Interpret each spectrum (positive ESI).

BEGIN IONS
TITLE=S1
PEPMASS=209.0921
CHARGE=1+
146.0594 999 C9H8NO+
174.0551 438 C10H8NO2+
192.0633 238 C10H10NO3+
118.0626 114
92.0498 113 C6H6N+ (piece *c1ccccc1N)
132.0419 110
105.0410 103
120.0427 101 C7H6NO+ (piece *C(=O)c1ccccc1N)
148.0349 60
193.0711 57
146.0245 53
117.0597 43
92.0965 37
91.0559 36
164.0686 27
128.0300 26
END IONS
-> [M+H]+ of C10H12N2O3: Kynurenine, Nc1ccccc1C(=O)CC(N)C(=O)O. Eluted at 1.9 min.
Possible structures for C10H12N2O3 [M+H]+ (probability): Kynurenine, Nc1ccccc1C(=O)CC(N)C(=O)O (0.92); not listed (0.08)

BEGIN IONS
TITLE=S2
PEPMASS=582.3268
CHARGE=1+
247.1325 999 C15H19O3+
265.1433 421 C15H21O4+
165.0556 205 C9H9O3+
151.0390 167 C8H7O3+
248.1330 91
191.0711 89 C11H11O3+
300.1859 59
301.1464 45
339.1141 42
252.1027 41 C16H14NO2+
173.0589 37
163.0714 34
149.0581 34
255.1183 33
119.0124 33
226.9793 33
520.1452 31
165.0294 31
161.0455 31
177.0589 30
285.1125 30
102.0899 30
250.1106 29
183.1158 27
119.0868 27
131.0171 26
567.6953 26
567.2360 26
END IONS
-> [2M+NH4]+ of C15H22O5: 4-(2,7-dihydroxy-6-methylheptan-2-yl)-3-hydroxybenzoic acid, CC(CO)CCCC(C)(O)c1ccc(C(=O)O)cc1O. Class: Prenol lipids. Another ion of the same compound would help confirm this. Eluted at 2.5 min.

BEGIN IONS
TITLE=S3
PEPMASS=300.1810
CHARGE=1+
247.1347 999 C15H19O3+
91.0545 241 C7H7+
165.0532 191 C9H9O3+
191.0695 189
248.1436 181
117.0685 176 C9H9+
265.1458 171 C15H21O4+
140.1422 170
137.9745 158
230.9318 155
146.0099 134
205.1965 133
147.0474 132
132.0568 120
102.9706 120
96.0900 114
149.0565 110
134.0684 110
161.0965 110 C11H13O+
120.0913 108
181.9884 107
149.0850 101
170.0673 99
247.0785 96
120.0516 96
151.0404 87 C8H7O3+
223.1917 85
183.0254 83
END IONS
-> [M+NH4]+ of C15H22O5: 4-(2,7-dihydroxy-6-methylheptan-2-yl)-3-hydroxybenzoic acid, CC(CO)CCCC(C)(O)c1ccc(C(=O)O)cc1O. Eluted at 2.5 min.
Possible structures for C15H22O5 [M+NH4]+ (probability): 4-(2,7-dihydroxy-6-methylheptan-2-yl)-3-hydroxybenzoic acid, CC(CO)CCCC(C)(O)c1ccc(C(=O)O)cc1O (1.00); not listed (0.00)

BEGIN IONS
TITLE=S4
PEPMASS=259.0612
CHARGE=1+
259.0603 999 C14H11O5+ (precursor)
185.0610 148 C12H9O2+
213.0536 106 C13H9O3+
244.0370 97
128.0613 65
241.0485 60 C14H9O4+
157.0650 53 C11H9O+
129.0689 43 C10H9+
216.0416 32
161.0601 30 C10H9O2+
155.0600 29
115.0535 28 C9H7+
144.0559 22
217.0483 20 C12H9O4+
214.0564 19
139.0537 17 C11H7+
203.0374 16
189.0537 16 C11H9O3+
105.0691 14
184.0536 14
167.0501 13 C12H7O+
186.0634 13
160.0490 13
131.0477 13 C9H7O+
132.0600 13
92.9965 11
245.0365 10
231.0624 10
END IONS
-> Likely formula C14H10O5 ([M+H]+, ion C14H11O5+). Eluted at 2.8 min.

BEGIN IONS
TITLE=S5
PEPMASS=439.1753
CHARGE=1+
311.0558 999 C17H11O6+
293.0444 707 C17H9O5+
367.1206 326 C21H19O6+
383.1134 249 C21H19O7+
177.0182 232 C9H5O4+
439.1760 218 C25H27O7+ (precursor)
312.0565 191
195.0282 161 C9H7O5+
365.1019 141 C21H17O6+
294.0492 85
368.1258 71
421.1632 57 C25H25O6+
347.0919 50
384.1152 50
135.0431 49 C8H7O2+
213.0557 39
231.0645 33
295.0530 25
178.0217 21
422.1679 21
299.0522 19
189.0201 17
281.0411 16
107.0501 16
241.0554 15
348.0988 15
209.0535 14
327.0623 14
END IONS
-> Likely formula C25H26O7 ([M+H]+, ion C25H27O7+). Eluted at 3.0 min.

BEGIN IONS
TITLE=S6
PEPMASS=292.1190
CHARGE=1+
135.0443 999 C8H7O2+
275.0944 170 C15H15O5+
136.0472 114
105.0413 84
278.0580 27
106.0434 22
131.0884 19
135.0092 17
79.0534 17
96.0513 16
95.0486 13
214.9787 12
245.0768 11
157.9626 11
END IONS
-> Composition C15H18NO5+; not identified further. Eluted at 3.1 min.

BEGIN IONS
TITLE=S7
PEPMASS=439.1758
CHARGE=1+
439.1758 999 C25H27O7+ (precursor)
311.0541 360 C17H11O6+
293.0443 347 C17H9O5+
383.1103 206 C21H19O7+
177.0185 165 C9H5O4+
195.0276 93 C9H7O5+
365.1013 80 C21H17O6+
294.0464 64
312.0633 64
231.0673 61 C13H11O4+
213.0565 36 C13H9O3+
137.0238 36 C7H5O3+
384.1104 34
366.1093 27
347.0927 26
196.0324 22
367.1181 21 C21H19O6+
299.0531 20 C16H11O6+
163.0754 20 C10H11O2+
325.0786 20
189.0146 18
178.0239 17
283.0670 17
351.0818 17
407.1473 17 C24H23O6+
135.0378 17
176.9884 16
326.0737 16
END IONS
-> Likely formula C25H26O7 ([M+H]+, ion C25H27O7+). Eluted at 3.5 min.

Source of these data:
MS platform: Maxis II HD Bruker q-TOF
Run type: standard
Material: 3-methyl-3,4-dihydro-1H-1,4-benzodiazepine-2,5-dione
Study: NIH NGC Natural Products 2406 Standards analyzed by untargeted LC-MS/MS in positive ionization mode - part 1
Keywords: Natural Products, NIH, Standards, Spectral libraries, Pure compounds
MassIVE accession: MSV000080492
